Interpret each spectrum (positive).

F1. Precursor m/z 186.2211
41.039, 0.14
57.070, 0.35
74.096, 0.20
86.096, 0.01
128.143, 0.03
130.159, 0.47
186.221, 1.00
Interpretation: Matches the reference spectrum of Tributylamine. Formula C12H27N, ion [M+H]+, structure CCCCN(CCCC)CCCC. Regioisomers cannot be ruled out by MS2. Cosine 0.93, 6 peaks. RT 11.9 min.
Fragment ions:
  57.070 C4H9+ (*CCCC)
  74.096 C4H12N+
  86.096 C5H12N+
  128.143 C8H18N+ (*N(CCCC)CCCC)
  130.159 C8H20N+ (*N(CCCC)CCCC)
  186.221 C12H28N+ (precursor)

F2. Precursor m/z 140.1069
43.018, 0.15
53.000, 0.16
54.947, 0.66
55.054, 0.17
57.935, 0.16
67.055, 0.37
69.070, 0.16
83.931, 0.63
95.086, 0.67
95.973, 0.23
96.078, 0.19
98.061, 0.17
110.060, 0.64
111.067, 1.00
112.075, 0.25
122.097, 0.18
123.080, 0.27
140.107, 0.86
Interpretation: Ion C8H14NO+, likely [M+H]+ of C8H13NO; structure open. RT 12.0 min.
Fragment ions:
  43.018 C2H3O+ (loss of C6H11N)
  55.054 C4H7+ (loss of C4H7NO)
  67.055 C5H7+ (loss of C3H7NO)
  69.070 C5H9+ (loss of C3H5NO)
  95.086 C7H11+ (loss of CH3NO)
  98.061 C5H8NO+ (loss of C3H6)
  110.060 C6H8NO+ (loss of C2H6)
  112.075 C6H10NO+ (loss of C2H4)
  122.097 C8H12N+ (loss of H2O)
  123.080 C8H11O+ (loss of NH3)
  140.107 C8H14NO+ (precursor)

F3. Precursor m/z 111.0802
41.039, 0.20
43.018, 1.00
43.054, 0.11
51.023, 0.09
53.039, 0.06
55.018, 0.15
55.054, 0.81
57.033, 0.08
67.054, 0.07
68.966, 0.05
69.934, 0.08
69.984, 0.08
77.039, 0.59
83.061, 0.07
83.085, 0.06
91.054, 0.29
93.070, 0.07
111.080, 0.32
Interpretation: Ion C7H11O+, likely [M+H]+ of C7H10O; structure open. RT 12.0 min.
Fragment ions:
  41.039 C3H5+ (loss of C4H6O)
  43.018 C2H3O+ (loss of C5H8)
  43.054 C3H7+ (loss of C4H4O)
  51.023 C4H3+ (loss of C3H8O)
  53.039 C4H5+ (loss of C3H6O)
  55.018 C3H3O+ (loss of C4H8)
  55.054 C4H7+ (loss of C3H4O)
  57.033 C3H5O+ (loss of C4H6)
  67.054 C5H7+ (loss of C2H4O)
  77.039 C6H5+ (loss of CH6O)
  83.085 C6H11+ (loss of CO)
  93.070 C7H9+ (loss of H2O)
  111.080 C7H11O+ (precursor)

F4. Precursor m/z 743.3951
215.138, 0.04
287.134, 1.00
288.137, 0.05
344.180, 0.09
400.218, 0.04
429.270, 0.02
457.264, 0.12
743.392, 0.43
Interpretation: Ion C32H55N8O12+, likely [M+H]+ of C32H54N8O12; structure open. Likely class: Carboxylic acids and derivatives. RT 12.1 min.

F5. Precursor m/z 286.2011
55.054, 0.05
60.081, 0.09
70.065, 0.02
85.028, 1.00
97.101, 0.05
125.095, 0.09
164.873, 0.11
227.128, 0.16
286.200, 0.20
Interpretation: Ion formula C15H28NO4+; adduct and structure open. Likely class: Fatty Acyls. RT 12.1 min.
Fragment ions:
  55.054 C4H7+
  60.081 C3H10N+
  85.028 C4H5O2+
  97.101 C7H13+
  125.095 C8H13O+
  227.128 C12H19O4+ (loss of C3H9N)
  286.200 C15H28NO4+ (precursor)

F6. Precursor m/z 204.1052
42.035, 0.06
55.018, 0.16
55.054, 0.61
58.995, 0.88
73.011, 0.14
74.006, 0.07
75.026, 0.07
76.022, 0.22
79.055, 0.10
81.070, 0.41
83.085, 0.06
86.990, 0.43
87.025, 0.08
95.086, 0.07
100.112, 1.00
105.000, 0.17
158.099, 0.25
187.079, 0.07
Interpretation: Ion C9H18NO2S+, likely [M+H]+ of C9H17NO2S; structure open. Likely class: Carboxylic acids and derivatives. RT 12.5 min.
Fragment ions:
  42.035 C2H4N+
  55.018 C3H3O+
  55.054 C4H7+
  58.995 C2H3S+
  73.011 C3H5S+
  74.006 C2H4NS+
  75.026 C3H7S+
  76.022 C2H6NS+
  79.055 C6H7+
  81.070 C6H9+
  83.085 C6H11+
  86.990 C3H3OS+
  87.025 C4H7S+
  95.086 C7H11+
  100.112 C6H14N+
  105.000 C3H5O2S+ (loss of C6H13N)
  158.099 C8H16NS+ (loss of CH2O2)
  187.079 C9H15O2S+ (loss of NH3)
Candidates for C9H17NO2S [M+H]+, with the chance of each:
  2-pentyl-1,3-thiazolidine-4-carboxylic acid, CCCCCC1NC(C(=O)O)CS1 (27%)
  2-pentan-2-yl-1,3-thiazolidine-4-carboxylic acid, CCCC(C)C1NC(C(=O)O)CS1 (12%)
  CC(C)CCC1NC(C(=O)O)CS1 (in silico) (4%)
  CCC(C)CC1NC(C(=O)O)CS1 (in silico) (3%)
  other (54%)

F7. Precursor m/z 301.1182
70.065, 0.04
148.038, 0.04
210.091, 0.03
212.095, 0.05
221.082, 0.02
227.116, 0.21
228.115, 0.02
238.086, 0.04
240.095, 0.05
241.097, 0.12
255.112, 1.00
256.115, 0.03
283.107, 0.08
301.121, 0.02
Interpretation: Ion C16H17N2O4+, likely [M+H]+ of C16H16N2O4; structure open. RT 12.5 min.
Fragment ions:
  227.116 C14H15N2O+ (loss of C2H2O3)
  241.097 C14H13N2O2+ (loss of C2H4O2)
  255.112 C15H15N2O2+ (loss of CH2O2)
  283.107 C16H15N2O3+ (loss of H2O)
Candidates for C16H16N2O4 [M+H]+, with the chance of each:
  C=CC1=C(C)C(=CC2=C(C)C(=CCC(=O)O)C(=O)N2)NC1=O (in silico) (5%)
  C=CC1=C(C)C(=O)NC1=CC1=C(C)C(=CCC(=O)O)C(=O)N1 (in silico) (5%)
  other (90%)

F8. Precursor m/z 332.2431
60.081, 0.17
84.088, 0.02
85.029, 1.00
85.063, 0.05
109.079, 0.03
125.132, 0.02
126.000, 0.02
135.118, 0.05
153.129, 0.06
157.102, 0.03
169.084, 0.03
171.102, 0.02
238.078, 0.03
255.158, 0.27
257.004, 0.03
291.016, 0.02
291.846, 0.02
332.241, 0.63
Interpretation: Fragments are those of a acylcarnitine. Mass fits CAR 10:0;O, C17H33NO5, as [M+H]+. Only the carbons, unsaturation and extra oxygens of the chain are known. RT 12.5 min.
Fragment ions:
  60.081 C3H10N+
  85.029 C4H5O2+
  255.158 C14H23O4+ (loss of C3H11NO)
  332.241 C17H34NO5+ (precursor)

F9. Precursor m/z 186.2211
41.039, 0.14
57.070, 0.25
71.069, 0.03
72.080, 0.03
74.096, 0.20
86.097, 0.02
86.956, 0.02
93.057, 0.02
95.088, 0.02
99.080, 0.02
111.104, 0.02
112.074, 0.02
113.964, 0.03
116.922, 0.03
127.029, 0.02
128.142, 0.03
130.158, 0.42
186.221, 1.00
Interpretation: Ion formula C12H28N+; adduct and structure open. Likely class: Organonitrogen compounds. RT 12.6 min.
Fragment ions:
  41.039 C3H5+
  57.070 C4H9+
  72.080 C4H10N+
  74.096 C4H12N+
  86.097 C5H12N+
  130.158 C8H20N+ (loss of C4H8)
  186.221 C12H28N+ (precursor)

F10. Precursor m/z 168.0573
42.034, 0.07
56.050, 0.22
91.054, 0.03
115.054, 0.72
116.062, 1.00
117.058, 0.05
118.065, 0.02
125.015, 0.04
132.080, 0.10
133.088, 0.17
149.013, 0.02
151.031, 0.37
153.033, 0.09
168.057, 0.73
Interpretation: Ion formula C9H11ClN+; adduct and structure open. Likely class: Benzene and substituted derivatives. RT 12.8 min.
Fragment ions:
  42.034 C2H4N+
  56.050 C3H6N+
  116.062 C9H8+•
  125.015 C7H6Cl+ (loss of C2H5N)
  132.080 C9H10N+ (loss of HCl)
  151.031 C9H8Cl+ (loss of NH3)
  168.057 C9H11ClN+ (precursor)

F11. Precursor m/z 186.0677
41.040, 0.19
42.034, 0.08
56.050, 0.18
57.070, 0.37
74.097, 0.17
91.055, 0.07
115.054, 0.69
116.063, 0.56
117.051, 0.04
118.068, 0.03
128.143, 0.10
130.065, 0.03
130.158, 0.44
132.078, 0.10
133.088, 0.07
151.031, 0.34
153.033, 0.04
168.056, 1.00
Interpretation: Ion C9H13ClNO+, likely [M+H]+ of C9H12ClNO; structure open. Likely class: Benzene and substituted derivatives. RT 12.8 min.
Fragment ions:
  41.040 C3H5+
  42.034 C2H4N+
  56.050 C3H6N+
  57.070 C4H9+
  91.055 C7H7+ (loss of C2H6ClNO)
  116.063 C9H8+•
  151.031 C9H8Cl+ (loss of H2O + NH3)
  168.056 C9H11ClN+ (loss of H2O)
Candidates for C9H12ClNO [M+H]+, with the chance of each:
  2-amino-1-(4-chlorophenyl)propan-1-ol, CC(N)C(O)c1ccc(Cl)cc1 (8%)
  2-amino-1-(3-chlorophenyl)propan-1-ol, CC(N)C(O)c1cccc(Cl)c1 (5%)
  other (87%)

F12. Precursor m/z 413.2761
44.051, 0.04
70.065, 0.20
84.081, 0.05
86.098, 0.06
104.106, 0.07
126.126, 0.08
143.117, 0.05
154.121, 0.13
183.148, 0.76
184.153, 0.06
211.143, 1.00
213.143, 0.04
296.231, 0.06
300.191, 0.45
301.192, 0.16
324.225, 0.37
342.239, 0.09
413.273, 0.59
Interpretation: Ion C20H37N4O5+, likely [M+H]+ of C20H36N4O5; structure open. Likely class: Polypeptides. RT 12.8 min.
Fragment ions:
  70.065 C4H8N+
  84.081 C5H10N+
  104.106 C5H14NO+
  143.117 C7H15N2O+
  183.148 C10H19N2O+
  211.143 C11H19N2O2+
  296.231 C16H30N3O2+
  300.191 C14H26N3O4+
  342.239 C17H32N3O4+ (loss of C3H5NO)
  413.273 C20H37N4O5+ (precursor)
Candidates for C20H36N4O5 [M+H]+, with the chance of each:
  CCC(C)C(NC(=O)C1CCCN1C(=O)C(N)CC(C)C)C(=O)NC(C)C(=O)O (in silico) (4%)
  CCC(C)C(N)C(=O)N1CCCC1C(=O)NC(C(=O)NC(C)C(=O)O)C(C)CC (in silico) (4%)
  CC(C)CC(N)C(=O)N1CCCC1C(=O)NC(CC(C)C)C(=O)NC(C)C(=O)O (in silico) (4%)
  other (88%)

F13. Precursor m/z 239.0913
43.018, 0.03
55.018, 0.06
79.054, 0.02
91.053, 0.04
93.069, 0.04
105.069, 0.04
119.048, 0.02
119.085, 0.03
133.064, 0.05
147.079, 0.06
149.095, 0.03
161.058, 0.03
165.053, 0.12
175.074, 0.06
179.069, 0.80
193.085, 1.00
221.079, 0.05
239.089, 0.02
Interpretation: Ion C12H15O5+, likely [M+H]+ of C12H14O5; structure open. RT 12.9 min.
Fragment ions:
  55.018 C3H3O+
  93.069 C7H9+
  105.069 C8H9+
  133.064 C9H9O+
  147.079 C10H11O+ (loss of C2H4O4)
  165.053 C9H9O3+ (loss of C3H6O2)
  179.069 C10H11O3+ (loss of C2H4O2)
  193.085 C11H13O3+ (loss of CH2O2)
  221.079 C12H13O4+ (loss of H2O)
  239.089 C12H15O5+ (precursor)
Candidates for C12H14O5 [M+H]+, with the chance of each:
  3-carboxy-4-methyl-5-propylene-2-furanpropanoic acid, CC=Cc1oc(CCC(=O)O)c(C(=O)O)c1C (23%)
  3,4-dimethyl-5-carboxyethyl-2-furanacrylic acid, Cc1c(C=CC(=O)O)oc(CCC(=O)O)c1C (5%)
  other (72%)

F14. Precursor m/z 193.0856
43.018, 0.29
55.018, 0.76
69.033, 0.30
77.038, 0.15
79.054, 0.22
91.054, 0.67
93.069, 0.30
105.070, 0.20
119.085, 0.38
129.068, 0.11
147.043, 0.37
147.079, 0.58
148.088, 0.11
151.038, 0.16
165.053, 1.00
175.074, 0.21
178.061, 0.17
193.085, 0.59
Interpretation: Ion formula C11H13O3+; adduct and structure open. RT 12.9 min.
Fragment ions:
  43.018 C2H3O+
  55.018 C3H3O+
  69.033 C4H5O+
  77.038 C6H5+
  79.054 C6H7+
  91.054 C7H7+
  93.069 C7H9+
  105.070 C8H9+ (loss of C3H4O3)
  119.085 C9H11+ (loss of C2H2O3)
  147.043 C9H7O2+ (loss of C2H6O)
  147.079 C10H11O+ (loss of CH2O2)
  148.088 C10H12O+•
  151.038 C8H7O3+ (loss of C3H6)
  165.053 C9H9O3+ (loss of C2H4)
  175.074 C11H11O2+ (loss of H2O)
  178.061 C10H10O3+•
  193.085 C11H13O3+ (precursor)

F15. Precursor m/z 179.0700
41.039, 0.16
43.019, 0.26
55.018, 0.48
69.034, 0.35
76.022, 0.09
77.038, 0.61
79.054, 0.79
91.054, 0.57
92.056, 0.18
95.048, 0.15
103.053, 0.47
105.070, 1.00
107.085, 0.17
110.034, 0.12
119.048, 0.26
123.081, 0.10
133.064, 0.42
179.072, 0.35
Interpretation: Ion formula C10H11O3+; adduct and structure open. RT 13.0 min.
Fragment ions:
  41.039 C3H5+
  43.019 C2H3O+
  55.018 C3H3O+
  69.034 C4H5O+
  77.038 C6H5+
  79.054 C6H7+
  91.054 C7H7+ (loss of C3H4O3)
  95.048 C6H7O+ (loss of C4H4O2)
  103.053 C8H7+ (loss of C2H4O3)
  105.070 C8H9+ (loss of C2H2O3)
  107.085 C8H11+ (loss of C2O3)
  123.081 C8H11O+ (loss of C2O2)
  133.064 C9H9O+ (loss of CH2O2)
  179.072 C10H11O3+ (precursor)

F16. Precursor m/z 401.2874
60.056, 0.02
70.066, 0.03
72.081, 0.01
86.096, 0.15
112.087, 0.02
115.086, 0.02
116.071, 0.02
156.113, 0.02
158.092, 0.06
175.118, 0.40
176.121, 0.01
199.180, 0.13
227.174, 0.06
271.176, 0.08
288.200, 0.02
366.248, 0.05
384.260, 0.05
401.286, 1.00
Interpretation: isoleucylleucylarginine, CCC(C)C(N)C(=O)NC(CC(C)C)C(=O)NC(CCCN=C(N)N)C(=O)O or a close isomer (C18H36N6O4, [M+H]+). Likely class: Polypeptides. RT 13.1 min.
Fragment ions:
  70.066 C4H8N+
  86.096 C5H12N+
  112.087 C5H10N3+
  115.086 C5H11N2O+
  116.071 C5H10NO2+
  156.113 C7H14N3O+
  158.092 C6H12N3O2+
  175.118 C6H15N4O2+
  199.180 C11H23N2O+
  227.174 C12H23N2O2+
  271.176 C12H23N4O3+
  366.248 C18H32N5O3+ (loss of H2O + NH3)
  384.260 C18H34N5O4+ (loss of NH3)
  401.286 C18H37N6O4+ (precursor)
Candidates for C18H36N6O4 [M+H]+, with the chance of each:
  leucylleucylarginine, CC(C)CC(N)C(=O)NC(CC(C)C)C(=O)NC(CCCN=C(N)N)C(=O)O (30%)
  isoleucylleucylarginine, CCC(C)C(N)C(=O)NC(CC(C)C)C(=O)NC(CCCN=C(N)N)C(=O)O (4%)
  leucylisoleucylarginine, CCC(C)C(NC(=O)C(N)CC(C)C)C(=O)NC(CCCN=C(N)N)C(=O)O (3%)
  other (63%)

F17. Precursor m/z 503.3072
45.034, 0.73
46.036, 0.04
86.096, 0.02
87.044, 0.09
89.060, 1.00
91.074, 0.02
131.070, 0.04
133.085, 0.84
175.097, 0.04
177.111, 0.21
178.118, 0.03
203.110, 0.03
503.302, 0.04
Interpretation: [M+H]+ of C22H46O12. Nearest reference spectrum undecaethylene glycol, C(COCCOCCOCCOCCOCCO)OCCOCCOCCOCCOCCO; the fit is partial, so an isomer is as likely. (Organic oxygen compounds > Organooxygen compounds). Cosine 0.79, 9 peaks. RT 13.2 min.
Fragment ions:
  87.044 C4H7O2+
  89.060 C4H9O2+
  131.070 C6H11O3+
  133.085 C6H13O3+
  175.097 C8H15O4+
  177.111 C8H17O4+
  503.302 C22H47O12+ (precursor)

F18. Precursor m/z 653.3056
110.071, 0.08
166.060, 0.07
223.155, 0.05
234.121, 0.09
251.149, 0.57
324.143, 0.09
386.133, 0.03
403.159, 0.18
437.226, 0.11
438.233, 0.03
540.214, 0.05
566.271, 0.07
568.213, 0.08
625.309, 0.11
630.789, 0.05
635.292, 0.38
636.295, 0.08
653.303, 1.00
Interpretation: Ion C31H41N8O8+, likely [M+H]+ of C31H40N8O8; structure open. Likely class: Carboxylic acids and derivatives. RT 13.2 min.
Fragment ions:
  110.071 C5H8N3+
  166.060 C7H8N3O2+
  223.155 C11H19N4O+
  386.133 C19H20N3O6+
  438.233 C20H32N5O6+
  566.271 C28H36N7O6+ (loss of C3H5NO2)
  568.213 C26H30N7O8+ (loss of C5H11N)
  625.309 C30H41N8O7+ (loss of CO)
  635.292 C31H39N8O7+ (loss of H2O)
  653.303 C31H41N8O8+ (precursor)
Candidates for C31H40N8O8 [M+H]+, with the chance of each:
  CCC(C)C1NC(=O)C(Cc2cnc[nH]2)NC(=O)C(Cc2c[nH]c3ccccc23)NC(=O)C(CCC(=O)O)NC(=O)C(CO)NC1=O (in silico) (11%)
  CC(C)CC1NC(=O)C(Cc2cnc[nH]2)NC(=O)C(Cc2c[nH]c3ccccc23)NC(=O)C(CCC(=O)O)NC(=O)C(CO)NC1=O (in silico) (5%)
  other (84%)

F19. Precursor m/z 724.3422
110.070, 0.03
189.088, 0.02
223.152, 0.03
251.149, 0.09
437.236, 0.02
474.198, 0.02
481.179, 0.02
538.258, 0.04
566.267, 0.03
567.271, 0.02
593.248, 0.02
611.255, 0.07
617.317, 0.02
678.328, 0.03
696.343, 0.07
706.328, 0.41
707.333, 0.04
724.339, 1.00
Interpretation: Ion C34H46N9O9+, likely [M+H]+ of C34H45N9O9; structure open. Likely class: Carboxylic acids and derivatives. RT 13.2 min.
Fragment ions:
  110.070 C5H8N3+
  481.179 C18H25N8O8+
  538.258 C23H36N7O8+
  566.267 C23H36N9O8+
  611.255 C28H35N8O8+
  696.343 C33H46N9O8+ (loss of CO)
  706.328 C34H44N9O8+ (loss of H2O)
  724.339 C34H46N9O9+ (precursor)
Candidates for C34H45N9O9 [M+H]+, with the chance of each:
  CCC(C)C1NC(=O)C(Cc2cnc[nH]2)NC(=O)C(Cc2c[nH]c3ccccc23)NC(=O)C(CCC(=O)O)NC(=O)C(CO)NC(=O)C(C)NC1=O (in silico) (6%)
  CC(C)CC1NC(=O)C(C)NC(=O)C(CO)NC(=O)C(CCC(=O)O)NC(=O)C(Cc2c[nH]c3ccccc23)NC(=O)C(Cc2cnc[nH]2)NC1=O (in silico) (4%)
  other (90%)

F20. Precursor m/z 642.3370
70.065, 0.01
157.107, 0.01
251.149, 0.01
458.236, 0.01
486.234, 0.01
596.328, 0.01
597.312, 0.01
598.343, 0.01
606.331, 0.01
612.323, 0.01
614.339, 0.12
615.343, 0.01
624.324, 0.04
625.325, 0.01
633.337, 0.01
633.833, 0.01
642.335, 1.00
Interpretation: Formula C36H41F2N7O2 ([M+H]+), rings plus double bonds: 19. No structure assigned. RT 13.2 min.
Fragment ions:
  70.065 C4H8N+
  251.149 C12H19N4O2+
  596.328 C35H40F2N7+ (loss of CH2O2)
  597.312 C35H39F2N6O+ (loss of CH3NO)
  598.343 C35H42F2N7+ (loss of CO2)
  606.331 C36H41FN7O+ (loss of HFO)
  612.323 C35H40F2N7O+ (loss of CH2O)
  614.339 C35H42F2N7O+ (loss of CO)
  624.324 C36H40F2N7O+ (loss of H2O)
  642.335 C36H42F2N7O2+ (precursor)

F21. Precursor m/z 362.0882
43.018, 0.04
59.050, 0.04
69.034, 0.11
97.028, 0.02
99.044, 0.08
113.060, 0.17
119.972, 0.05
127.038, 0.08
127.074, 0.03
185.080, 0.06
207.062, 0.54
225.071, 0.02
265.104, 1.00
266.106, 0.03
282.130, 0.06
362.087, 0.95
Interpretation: [M+Na]+, C12H21NO8S, CC1(C)OC2COC3(COS(N)(=O)=O)OC(C)(C)OC3C2O1, topiramate [level 2] Isomers are not excluded. Compound class: Organoheterocyclic compounds / Dioxolopyrans. RT 13.5 min.
Fragment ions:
  59.050 C3H7O+
  69.034 C4H5O+
  97.028 C5H5O2+
  99.044 C5H7O2+
  113.060 C6H9O2+
  127.038 C6H7O3+
  127.074 C7H11O2+
  185.080 C9H13O4+
  207.062 C9H12NaO4+
  265.104 C12H18NaO5+ (loss of H3NO3S)
  282.130 C12H21NNaO5+ (loss of SO3)
  362.087 C12H21NNaO8S+ (precursor)

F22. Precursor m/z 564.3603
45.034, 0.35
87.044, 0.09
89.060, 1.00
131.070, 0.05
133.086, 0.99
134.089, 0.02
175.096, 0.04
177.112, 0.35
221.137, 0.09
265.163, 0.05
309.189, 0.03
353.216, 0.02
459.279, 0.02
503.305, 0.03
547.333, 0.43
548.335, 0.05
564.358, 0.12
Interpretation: dodecaethylene glycol, C24H50O13, [M+NH4]+, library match (level 2). SMILES OCCOCCOCCOCCOCCOCCOCCOCCOCCOCCOCCOCCO. Class: Organic oxygen compounds / Organooxygen compounds. RT 13.8 min.
Fragment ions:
  87.044 C4H7O2+
  89.060 C4H9O2+ (*CCOCCO)
  131.070 C6H11O3+
  133.086 C6H13O3+ (*CCOCCOCCO)
  175.096 C8H15O4+
  177.112 C8H17O4+ (*CCOCCOCCOCCO)
  221.137 C10H21O5+ (*CCOCCOCCOCCOCCO)
  265.163 C12H25O6+ (*CCOCCOCCOCCOCCOCCO)
  309.189 C14H29O7+ (*CCOCCOCCOCCOCCOCCOCCO)
  503.305 C22H47O12+ (*OCCOCCOCCOCCOCCOCCOCCOCCOCCOCCOCCO)
  547.333 C24H51O13+ (loss of NH3)
  564.358 C24H54NO13+ (precursor)

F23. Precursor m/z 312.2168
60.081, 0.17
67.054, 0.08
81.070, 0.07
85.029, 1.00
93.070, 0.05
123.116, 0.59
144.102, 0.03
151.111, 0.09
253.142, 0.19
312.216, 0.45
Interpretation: acylcarnitine; CAR 10:2; C17H29NO4; [M+H]+. The chain is known only by its carbons and double bonds. RT 13.9 min.
Fragment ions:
  60.081 C3H10N+
  67.054 C5H7+
  81.070 C6H9+
  85.029 C4H5O2+
  93.070 C7H9+
  123.116 C9H15+
  151.111 C10H15O+
  253.142 C14H21O4+ (loss of C3H9N)
  312.216 C17H30NO4+ (precursor)

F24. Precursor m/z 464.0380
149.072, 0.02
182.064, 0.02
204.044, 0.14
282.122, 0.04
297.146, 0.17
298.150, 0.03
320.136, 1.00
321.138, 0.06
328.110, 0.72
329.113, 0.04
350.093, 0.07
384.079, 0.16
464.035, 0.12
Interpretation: Unknown. RT 13.9 min.

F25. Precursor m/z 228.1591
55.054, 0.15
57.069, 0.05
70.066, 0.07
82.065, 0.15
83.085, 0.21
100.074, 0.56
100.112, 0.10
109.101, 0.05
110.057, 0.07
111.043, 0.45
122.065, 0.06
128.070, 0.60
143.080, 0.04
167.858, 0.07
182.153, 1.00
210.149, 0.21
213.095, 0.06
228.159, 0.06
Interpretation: Ion C12H22NO3+, likely [M+H]+ of C12H21NO3; structure open. Likely class: Fatty Acyls. RT 14.0 min.
Fragment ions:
  55.054 C4H7+
  70.066 C4H8N+
  82.065 C5H8N+
  83.085 C6H11+
  100.074 C5H10NO+
  100.112 C6H14N+
  109.101 C8H13+
  111.043 C6H7O2+
  128.070 C6H10NO2+
  182.153 C11H20NO+ (loss of CH2O2)
  210.149 C12H20NO2+ (loss of H2O)
  228.159 C12H22NO3+ (precursor)
Candidates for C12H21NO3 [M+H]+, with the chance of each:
  6-(cyclohexylamino)-6-oxohexanoic acid, O=C(O)CCCCC(=O)NC1CCCCC1 (23%)
  other (77%)

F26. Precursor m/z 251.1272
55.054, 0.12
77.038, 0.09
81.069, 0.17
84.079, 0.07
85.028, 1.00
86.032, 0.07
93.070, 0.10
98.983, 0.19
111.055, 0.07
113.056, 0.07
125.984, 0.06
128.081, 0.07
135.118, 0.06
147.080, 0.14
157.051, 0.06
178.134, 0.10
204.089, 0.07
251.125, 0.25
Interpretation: Ion formula C14H19O4+; adduct and structure open. RT 14.1 min.
Fragment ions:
  55.054 C4H7+
  77.038 C6H5+
  81.069 C6H9+
  85.028 C4H5O2+
  93.070 C7H9+
  147.080 C10H11O+
  178.134 C12H18O+•
  251.125 C14H19O4+ (precursor)

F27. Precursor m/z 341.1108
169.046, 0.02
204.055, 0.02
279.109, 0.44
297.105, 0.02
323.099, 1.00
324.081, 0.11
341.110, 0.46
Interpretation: Unassigned. RT 14.2 min.

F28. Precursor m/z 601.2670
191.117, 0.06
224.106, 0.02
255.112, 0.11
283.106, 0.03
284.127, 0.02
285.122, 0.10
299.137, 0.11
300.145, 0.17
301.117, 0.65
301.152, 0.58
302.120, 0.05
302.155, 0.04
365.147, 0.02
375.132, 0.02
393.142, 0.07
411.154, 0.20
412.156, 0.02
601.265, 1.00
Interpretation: Ion C33H37N4O7+, likely [M+H]+ of C33H36N4O7; structure open. Likely class: Tetrapyrroles and derivatives. RT 14.2 min.
Fragment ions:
  191.117 C11H15N2O+
  255.112 C15H15N2O2+
  283.106 C16H15N2O3+
  285.122 C16H17N2O3+
  299.137 C17H19N2O3+
  300.145 C14H22NO6+
  301.117 C16H17N2O4+
  393.142 C22H21N2O5+
  411.154 C22H23N2O6+
  601.265 C33H37N4O7+ (precursor)

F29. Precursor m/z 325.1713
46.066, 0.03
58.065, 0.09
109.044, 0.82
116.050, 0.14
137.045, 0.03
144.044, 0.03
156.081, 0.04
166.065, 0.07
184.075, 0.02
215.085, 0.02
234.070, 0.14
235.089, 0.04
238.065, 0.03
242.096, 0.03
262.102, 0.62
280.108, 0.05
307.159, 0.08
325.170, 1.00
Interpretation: Citalopram, C20H21FN2O, [M+H]+, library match (level 2). SMILES CN(C)CCCC1(c2ccc(F)cc2)OCc2cc(C#N)ccc21. Class: Benzene and substituted derivatives. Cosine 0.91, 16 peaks. RT 14.2 min.
Fragment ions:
  58.065 C3H8N+ dimethyliminium
  109.044 C7H6F+ fluorobenzyl
  144.044 C9H6NO+
  238.065 C15H9FNO+ (*C1(c2ccc(F)cc2)OCc2cc(C#N)ccc21)
  242.096 C15H13FNO+ (loss of C5H9N)
  262.102 C18H13FN+ (loss of C2H9NO)
  307.159 C20H20FN2+ (loss of H2O)
  325.170 C20H22FN2O+ (precursor)

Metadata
Organism or sample type: Homo sapiens
Mass spectrometer: 6545 Q-TOF LC/MS
Project: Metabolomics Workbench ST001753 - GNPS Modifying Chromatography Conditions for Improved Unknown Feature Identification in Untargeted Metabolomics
Tags: GNPS
